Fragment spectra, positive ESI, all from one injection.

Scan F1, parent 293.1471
{115.0757 12 / 120.0808 15 C8H10N+ / 123.0803 19 C8H11O+ / 138.0526 226 C5H9NNaO2+ / 147.0997 16 / 175.0504 8 / 180.0403 13 / 180.0632 20 C7H11NNaO3+ / 183.1131 8 / 192.1020 31 C11H14NO2+ / 193.1052 67 / 196.0945 373 C8H15NNaO3+ / 197.0979 14 / 211.9403 8 / 227.9382 8 / 229.1186 18 C10H17N2O4+ / 229.9274 14 / 230.0808 8 / 235.0935 8 / 247.1077 10 / 247.1188 46 C12H18NNaO3+• / 247.1444 10 / 251.1256 8 / 252.1706 42 / 276.1344 8 / 293.1474 999 precursor}
Call: Likely formula C13H22N2O4 ([M+Na]+, ion C13H22N2NaO4+). Retention time: 2.7 min.
Possible structures for C13H22N2O4 [M+Na]+ (probability): CCC(C)C(NC(C)=O)C(=O)N1CCCC1C(=O)O (in silico), p=6% | CC(=O)NC(CC(C)C)C(=O)N1CCCC1C(=O)O, p=4% | none of these, p=90%

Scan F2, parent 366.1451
{100.0758 30 / 106.0651 34 / 110.0713 21 / 116.0708 31 / 120.0444 872 C7H6NO+ / 120.0808 27 / 121.0478 35 / 136.0758 21 / 173.1286 23 / 187.0867 45 C11H11N2O+ / 205.0972 79 C11H13N2O2+ / 227.0818 53 C13H11N2O2+ / 247.1078 999 C13H15N2O3+ / 248.1113 86 / 253.1163 30 / 255.0765 280 C14H11N2O3+ / 273.0871 735 C14H13N2O4+ / 274.0910 73 / 306.1238 33 / 330.1236 26 / 348.1345 164 C20H18N3O3+ / 349.1376 38 / 366.1451 431 precursor}
Call: Likely formula C20H19N3O4 ([M+H]+, ion C20H20N3O4+). Retention time: 2.6 min.

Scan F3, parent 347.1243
{116.0706 36 C5H10NO2+ / 120.0808 20 C8H10N+ / 138.0550 36 C7H8NO2+ / 155.1179 52 / 164.0706 55 C9H10NO2+ / 166.0499 76 C8H8NO3+ / 182.0812 115 C9H12NO3+ / 183.1130 17 C9H15N2O2+ / 187.1079 47 / 199.1077 28 C9H15N2O3+ / 208.0607 32 C10H10NO4+ / 226.0861 57 C14H12NO2+ / 240.1022 44 C15H14NO2+ / 241.0968 53 C14H13N2O2+ / 256.0969 39 C15H14NO3+ / 258.1125 16 C15H16NO3+ / 267.1132 49 C16H15N2O2+ / 268.0970 153 C16H14NO3+ / 269.0916 102 C15H13N2O3+ / 270.0959 16 / 283.1070 44 C16H15N2O3+ / 284.0918 173 C16H14NO4+ / 286.1074 109 C16H16NO4+ / 287.1025 215 C15H15N2O4+ / 288.1061 20 / 293.0918 19 C17H13N2O3+ / 294.0763 18 C17H12NO4+ / 301.1183 198 C16H17N2O4+ / 302.1027 24 C16H16NO5+ / 302.1208 18 / 311.1028 100 C17H15N2O4+ / 312.0868 60 C17H14NO5+ / 319.1290 74 C16H19N2O5+ / 329.1134 133 C17H17N2O5+ / 330.0974 30 C17H16NO6+ / 347.1240 999 precursor}
Call: Likely formula C17H18N2O6 ([M+H]+, ion C17H19N2O6+). Retention time: 2.3 min.

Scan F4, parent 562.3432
{103.0390 999 C4H7O3+ / 104.8961 45 / 110.0711 91 / 115.0867 48 / 116.0706 129 / 120.0805 61 / 128.0706 50 / 129.1022 56 / 130.0499 48 / 130.0651 65 / 131.0702 140 C6H11O3+ / 133.0859 781 C6H13O3+ / 136.0756 98 / 144.0494 44 / 144.1022 71 / 147.0651 215 C6H11O4+ / 155.0814 55 / 159.0914 62 / 175.0965 73 C8H15O4+ / 177.1119 261 C8H17O4+ / 207.1125 46 / 207.1220 86 C9H19O5+ / 211.1438 68 / 213.1234 86 / 229.1550 67 / 235.1176 49 C10H19O6+ / 245.1286 64 / 263.1394 66 / 279.1328 102 / 289.0312 57 / 293.1484 47 / 333.1443 47 / 404.9931 51 / 475.2184 50 / 517.2888 58 / 518.3086 101}
Call: Likely formula C24H48O13 ([M+NH4]+, ion C24H52NO13+). Retention time: 2.8 min.

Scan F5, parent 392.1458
{116.0706 24 / 120.0808 94 C8H10N+ / 149.0234 54 C8H5O3+ / 166.0863 37 / 183.1494 93 / 209.0557 51 C9H9N2O4+ / 211.1443 31 / 214.0975 220 C12H12N3O+ / 227.0664 40 C9H11N2O5+ / 242.0926 42 C13H12N3O2+ / 260.1031 999 C13H14N3O3+ / 261.1070 83 / 263.1389 24 / 267.0792 37 / 285.0892 35 / 311.0689 208 / 329.0796 256 / 348.2036 55 / 352.0956 21}
Call: Likely formula C18H21N3O7 ([M+H]+, ion C18H22N3O7+). Retention time: 2.3 min.
Possible structures for C18H21N3O7 [M+H]+ (probability): O=C(NC(Cc1ccccc1)C(=O)O)c1cn(C2OC(CO)C(O)C2O)cn1 (in silico), p=12% | none of these, p=88%

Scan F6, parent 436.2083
{116.0706 54 C5H10NO2+ / 120.0808 82 C8H10N+ / 128.0708 38 / 136.0758 163 C8H10NO+ / 148.0606 67 C5H10NO4+ / 148.0757 277 C9H10NO+ / 150.0915 347 C9H12NO+ / 160.0607 42 C6H10NO4+ / 167.1544 179 C10H19N2+ / 168.1577 26 / 195.1493 125 C11H19N2O+ / 199.0710 24 / 199.1230 268 C13H15N2+ / 204.1383 45 C13H18NO+ / 205.0973 50 C11H13N2O2+ / 213.1235 83 C10H17N2O3+ / 217.0822 78 C8H13N2O5+ / 217.1339 44 C13H17N2O+ / 223.1443 222 C12H19N2O2+ / 224.1475 33 / 225.1236 245 C11H17N2O3+ / 226.1269 42 / 227.1179 30 / 233.1650 639 C14H21N2O+ / 234.1686 46 / 244.1184 33 / 245.1284 24 / 261.1599 999 C15H21N2O2+ / 262.1638 105 / 263.1394 39 / 273.1447 180 C12H21N2O5+ / 288.2028 25 / 289.1548 191 C16H21N2O3+ / 295.1293 51 C14H19N2O5+ / 305.1133 197 C15H17N2O5+ / 374.1711 78 C19H24N3O5+}
Call: Likely formula C21H29N3O7 ([M+H]+, ion C21H30N3O7+). Retention time: 2.4 min.

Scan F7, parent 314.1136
{103.0542 22 / 120.0808 735 C8H10N+ / 121.0842 104 / 166.0864 66 C9H12NO2+ / 199.0866 277 C12H11N2O+ / 227.0816 999 C13H11N2O2+ / 228.0851 72 / 268.1079 41 C15H14N3O2+ / 296.1031 132 C16H14N3O3+ / 314.1135 320 precursor}
Call: Likely formula C16H15N3O4 ([M+H]+, ion C16H16N3O4+). Retention time: 2.8 min.
Possible structures for C16H15N3O4 [M+H]+ (probability): Cc1nc(C(=O)NC(CO)C(=O)O)cc2c1[nH]c1ccccc12 (in silico), p=12% | none of these, p=88%

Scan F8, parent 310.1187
{116.0708 5 / 120.0809 14 C8H10N+ / 123.0804 7 C8H11O+ / 136.0758 19 C8H10NO+ / 149.0746 8 / 154.0653 5 / 165.0549 5 / 166.0862 7 C9H12NO2+ / 169.0763 8 C11H9N2+ / 181.0761 142 C12H9N2+ / 182.0448 7 / 182.0801 10 / 229.1548 22 / 248.0906 6 / 264.1129 11 C16H14N3O+ / 275.0663 5 / 293.0771 9 / 293.1136 8 / 310.1189 999 precursor}
Call: Ion formula probably C17H16N3O3+. Retention time: 2.4 min.

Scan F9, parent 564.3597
{112.0755 21 / 116.0705 38 / 117.0911 28 / 120.0807 37 / 129.1022 48 / 129.8470 21 / 131.0702 57 C6H11O3+ / 133.0859 999 C6H13O3+ / 134.0891 20 / 136.0755 28 / 175.0968 50 C8H15O4+ / 177.1123 187 C8H17O4+ / 208.0969 79 C11H14NO3+ / 213.1237 23 / 221.1383 38 / 279.1335 20 / 293.1472 232 / 294.1499 68 / 314.7176 23}
Call: The ion is C24H54NO13+. Retention time: 2.9 min.

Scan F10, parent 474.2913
{103.0390 999 C4H7O3+ / 110.0712 58 / 112.0756 45 / 116.0707 270 / 120.0808 60 / 121.0861 46 C5H13O3+ / 129.1023 56 / 131.0704 165 C6H11O3+ / 133.0860 802 C6H13O3+ / 138.0551 44 / 147.0653 158 C6H11O4+ / 148.0603 47 / 163.0966 48 C7H15O4+ / 175.0964 109 C8H15O4+ / 177.1123 264 C8H17O4+ / 183.1131 58 / 183.1494 62 / 191.0915 69 C8H15O5+ / 197.1283 45 / 199.0869 77 / 201.1232 167 / 207.1228 111 C9H19O5+ / 211.1441 68 / 213.1234 176 / 214.1267 67 / 229.1187 122 / 229.1544 66 / 235.1180 111 C10H19O6+ / 243.1343 44 / 245.0774 44 / 247.1289 156 / 292.2021 71 / 330.1443 55 / 342.2020 48 / 429.2325 128 C18H37O11+ / 474.2878 48 precursor}
Call: The ion is C20H44NO11+. Retention time: 2.5 min.

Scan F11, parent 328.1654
{114.0550 30 / 116.0706 127 C5H10NO2+ / 120.0809 33 / 125.0710 132 C6H9N2O+ / 144.0809 30 / 158.0966 999 C11H12N+ / 159.0919 37 / 159.0999 55 / 168.0808 49 C12H10N+ / 169.1337 116 C9H17N2O+ / 170.0601 35 / 170.0965 44 C12H12N+ / 171.0765 535 C7H11N2O3+ / 183.1494 29 / 184.0757 80 C12H10NO+ / 185.1074 235 C12H13N2+ / 196.0757 102 C13H10NO+ / 197.1284 66 C10H17N2O2+ / 212.0918 31 / 213.1025 21 / 215.1392 174 / 229.1548 257 / 285.1235 39 / 287.1369 44 / 299.1393 49 C17H19N2O3+ / 311.1392 178 C18H19N2O3+ / 311.1592 25 / 312.1423 20 / 328.1654 102 precursor}
Call: Likely formula C18H21N3O3 ([M+H]+, ion C18H22N3O3+). Class: Harmala alkaloids. Retention time: 2.7 min.
Possible structures for C18H21N3O3 [M+H]+ (probability): CC1NC(C(=O)N2CCCC2C(=O)O)Cc2c1[nH]c1ccccc21 (in silico), p=17% | none of these, p=83%

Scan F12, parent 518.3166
{102.0550 85 / 103.0390 999 C4H7O3+ / 104.0424 56 / 116.0707 170 / 120.0810 49 / 129.1023 84 / 131.0703 212 C6H11O3+ / 132.1022 54 / 133.0859 784 C6H13O3+ / 136.0758 62 / 147.0654 208 C6H11O4+ / 156.0770 52 / 163.0966 48 C7H15O4+ / 175.0969 154 C8H15O4+ / 177.1121 239 C8H17O4+ / 191.0916 105 C8H15O5+ / 192.2317 44 / 197.1283 65 / 207.1228 87 C9H19O5+ / 209.1286 62 / 211.1438 46 / 213.1236 70 / 215.1180 76 / 215.1393 145 / 229.1546 77 / 230.9309 43 / 235.1185 81 C10H19O6+ / 245.1148 54 / 245.1286 255 / 259.1452 45 / 260.1132 107 C11H18NO6+ / 297.1125 51 / 299.1431 47 / 311.1014 50 / 457.2445 53 / 473.2647 54}
Call: Likely formula C22H44O12 ([M+NH4]+, ion C22H48NO12+). Retention time: 2.7 min.
Possible structures for C22H44O12 [M+NH4]+ (probability): CCOC(=O)COCCOCCOCCOCCOCCOCCOCCOCCOCCO (in silico), p=12% | none of these, p=88%

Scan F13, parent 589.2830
{116.0707 119 C5H10NO2+ / 120.0808 78 C8H10N+ / 127.0503 141 C5H7N2O2+ / 129.1022 74 C6H13N2O+ / 132.1020 434 C6H14NO2+ / 143.1182 87 C7H15N2O+ / 145.0609 175 C5H9N2O3+ / 156.0768 80 C6H10N3O2+ / 173.0559 478 C6H9N2O4+ / 189.1234 144 C8H17N2O3+ / 197.1288 71 C10H17N2O2+ / 201.1236 57 C9H17N2O3+ / 213.1236 65 C10H17N2O3+ / 217.1182 187 C9H17N2O4+ / 227.1034 90 / 229.1546 80 C11H21N2O3+ / 240.1346 731 C11H18N3O3+ / 241.1186 223 C11H17N2O4+ / 258.1451 490 C11H20N3O4+ / 268.1294 256 C12H18N3O4+ / 286.1399 697 C12H20N3O5+ / 287.1424 55 / 304.1505 999 C12H22N3O6+ / 305.1530 66 / 308.1963 56 C16H26N3O3+ / 327.1185 142 C14H19N2O7+ / 343.1639 51 / 353.2183 117 / 401.1667 103 C16H25N4O8+ / 412.1827 88 / 417.2348 232 / 456.2458 98 / 458.1879 101 C18H28N5O9+ / 474.2563 52 C20H36N5O8+ / 525.2651 51 C23H37N6O8+ / 571.2700 92}
Call: Likely formula C24H40N6O11 ([M+H]+, ion C24H41N6O11+). Retention time: 2.7 min.

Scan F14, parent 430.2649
{102.0551 62 / 103.0390 999 C4H7O3+ / 112.0507 45 / 116.0529 121 / 116.0706 98 / 121.0861 43 C5H13O3+ / 129.1022 51 / 130.0652 234 / 131.0704 172 C6H11O3+ / 133.0860 688 C6H13O3+ / 147.0653 201 C6H11O4+ / 148.0606 80 / 155.1181 88 / 163.0966 82 C7H15O4+ / 170.0602 43 C11H8NO+ / 175.0967 117 C8H15O4+ / 177.1123 197 C8H17O4+ / 185.1108 353 / 186.1144 77 / 188.0707 55 C11H10NO2+ / 191.0915 106 C8H15O5+ / 207.1229 111 C9H19O5+ / 211.1446 53 / 213.1056 210 / 214.1090 43 / 221.1385 52 C10H21O5+ / 229.1370 51 / 235.1178 102 C10H19O6+ / 237.1602 72 / 241.1007 455 / 242.1046 106 / 284.1031 646 / 299.1140 226 / 339.2015 61 C15H31O8+ / 367.1969 42 C16H31O9+ / 385.2068 283 C16H33O10+}
Call: The ion is C18H40NO10+. Retention time: 2.3 min.

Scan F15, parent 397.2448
{110.0715 24 / 116.0706 51 C5H10NO2+ / 129.1023 23 / 167.1544 370 C10H19N2+ / 187.1077 22 / 195.1492 347 C11H19N2O+ / 197.1649 50 C11H21N2O+ / 221.1287 26 / 223.1443 999 C12H19N2O2+ / 224.1478 71 / 225.1601 68 C12H21N2O2+ / 238.1555 20 / 267.1090 22 / 282.1812 53 C14H24N3O3+ / 294.2181 22 / 297.0534 32 / 300.1916 68 C14H26N3O4+ / 315.0640 35 / 322.2126 110 C17H28N3O3+ / 333.2287 126 C18H29N4O2+ / 334.2127 28 / 339.0637 59 / 351.2396 49 C18H31N4O3+ / 356.0904 29 / 357.0754 26 / 361.2235 110 C19H29N4O3+ / 369.2506 20 / 379.2339 272 C19H31N4O4+ / 380.2380 50 / 397.2445 91 precursor}
Call: Likely formula C19H32N4O5 ([M+H]+, ion C19H33N4O5+). Class: Carboxylic acids and derivatives. Retention time: 2.2 min.

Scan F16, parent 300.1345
{116.0707 23 / 120.0809 41 C8H10N+ / 130.0652 45 C9H8N+ / 139.0867 84 C7H11N2O+ / 141.1022 26 / 146.0602 30 C9H8NO+ / 150.0786 21 / 155.0816 149 C7H11N2O2+ / 157.0762 88 C10H9N2+ / 167.0817 132 C8H11N2O2+ / 169.0973 22 / 172.0064 43 / 175.0867 188 C10H11N2O+ / 179.0815 54 C9H11N2O2+ / 185.0712 32 C11H9N2O+ / 254.1290 201 C15H16N3O+ / 255.1129 36 C15H15N2O2+ / 272.1397 25 C15H18N3O2+ / 282.1239 999 C16H16N3O2+ / 283.0749 24 / 283.1081 29 / 283.1273 97 / 300.1344 445 precursor}
Call: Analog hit: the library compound | CC(C)CC1NC(=O)C2CC3(O)c4ccccc4NC3N2C1=O | [M+H]+ | delta -16.0313 | -CH4. Likely C16H17N3O3, observed as [M+H]+. Treat the relationship as a lead only. Retention time: 2.2 min.

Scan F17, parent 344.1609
{112.0758 21 / 116.0707 79 C5H10NO2+ / 120.0808 21 / 130.0651 23 / 140.0705 25 / 159.0915 44 C10H11N2+ / 167.1180 36 / 179.0815 41 C9H11N2O2+ / 183.1858 24 / 184.0760 23 / 185.1285 43 C9H17N2O2+ / 188.0704 54 C11H10NO2+ / 198.0373 43 / 199.1806 642 / 200.1839 33 / 201.1023 171 C12H13N2O+ / 205.0974 77 C11H13N2O2+ / 227.1756 129 / 229.0973 251 C13H13N2O2+ / 230.0812 40 C13H12NO3+ / 231.1704 73 / 247.1079 999 C13H15N2O3+ / 248.1113 77 / 284.1037 22 / 298.1549 76 C17H20N3O2+ / 299.1594 21 / 302.1503 47 C16H20N3O3+ / 325.1958 25 / 344.1608 345 precursor}
Call: Likely formula C18H21N3O4 ([M+H]+, ion C18H22N3O4+). Retention time: 2.4 min.

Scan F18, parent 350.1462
{120.0808 80 C8H10N+ / 136.0618 373 C5H6N5+ / 148.0618 324 C6H6N5+ / 191.1179 107 C11H15N2O+ / 192.1018 37 C11H14NO2+ / 204.1245 747 C10H14N5+ / 205.1282 43 / 219.1130 16 / 251.1367 56 / 282.0833 182 C10H12N5O5+ / 294.0833 52 C11H12N5O5+ / 350.1461 999 precursor}
Call: Likely formula C15H19N5O5 ([M+H]+, ion C15H20N5O5+). Retention time: 2.9 min.
Possible structures for C15H19N5O5 [M+H]+ (probability): CC(C)=CCNc1ncnc2c1ncn2C1OC(C(=O)O)C(O)C1O (in silico), p=14% | none of these, p=86%

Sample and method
Sample origin: Chryseobacterium sp. YR485
Acquired on: Q Exactive
This injection: method: C18 reverse phase, positive mode, Q Exactive; medium: R2A; extract: methanol-water (1:1); material: culture supernatant; strain: Chryseobacterium sp. YR485
Project: Populus trees 153 microbial isolates
Repository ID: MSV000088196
